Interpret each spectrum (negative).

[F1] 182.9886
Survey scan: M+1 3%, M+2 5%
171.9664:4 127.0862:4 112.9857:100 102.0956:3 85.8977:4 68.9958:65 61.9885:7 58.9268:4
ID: Composition C3HF6O2-; not identified further. Likely class: Organooxygen compounds. Estimated probability 0.99. RT = 645 s Energy setting: 77.
Peaks:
- 68.9958 = CF3- (loss of C2HF3O2)
- 112.9857 = C2F3O2- (loss of CHF3)

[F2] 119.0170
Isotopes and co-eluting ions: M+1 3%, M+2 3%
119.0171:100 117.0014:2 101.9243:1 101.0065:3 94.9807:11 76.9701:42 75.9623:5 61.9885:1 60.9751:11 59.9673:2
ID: Best ion formula, uncertain: C4H7O2S-. Likely class: Sulfonyls. Estimated probability 0.51. RT = 681 s Energy setting: 77.
Peaks:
- 60.9751 = CHOS- (loss of C3H6O)
- 76.9701 = CHO2S- (loss of C3H6)
- 101.0065 = C4H5OS- (loss of H2O)
- 119.0171 = C4H7O2S- precursor

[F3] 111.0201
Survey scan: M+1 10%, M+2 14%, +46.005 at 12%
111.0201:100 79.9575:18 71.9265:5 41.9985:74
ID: Composition C4H3N2O2-; not identified further. Estimated probability 1.00. RT = 692 s Energy setting: 77.
Peaks:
- 41.9985 = CNO- (loss of C3H3NO)
- 111.0201 = C4H3N2O2- precursor
Chance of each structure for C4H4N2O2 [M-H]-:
- 0.16 Uracil, O=c1cc[nH]c(=O)[nH]1
- 0.84 none of these

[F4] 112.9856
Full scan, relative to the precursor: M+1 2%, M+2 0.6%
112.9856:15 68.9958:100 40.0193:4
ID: Composition C2F3O2-; not identified further. Likely class: Carboxylic acids and derivatives. Possibly formed in the source. Estimated probability 1.00. RT = 706 s Energy setting: 77.
Peaks:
- 68.9958 = CF3- (loss of CO2)
- 112.9856 = C2F3O2- precursor

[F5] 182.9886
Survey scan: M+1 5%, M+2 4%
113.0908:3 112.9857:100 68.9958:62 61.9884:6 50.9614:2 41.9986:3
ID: Composition C3HF6O2-; not identified further. Likely class: Organooxygen compounds. Estimated probability 0.99. RT = 719 s Energy setting: 77.
Peaks:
- 68.9958 = CF3- (loss of C2HF3O2)
- 112.9857 = C2F3O2- (loss of CHF3)

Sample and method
Organism or sample type: Mus musculus
MS platform: Thermo orbitrap exploris 240
Treatment: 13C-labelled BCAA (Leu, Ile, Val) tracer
Material: differentiated brown adipocytes
Genotype: MBC knockout
Time: 24 h
Sample metadata: chromatography: HILIC; ACQUITY UPLC BEH Amide (100 × 2.1mm, 1.7um); Cell
Project: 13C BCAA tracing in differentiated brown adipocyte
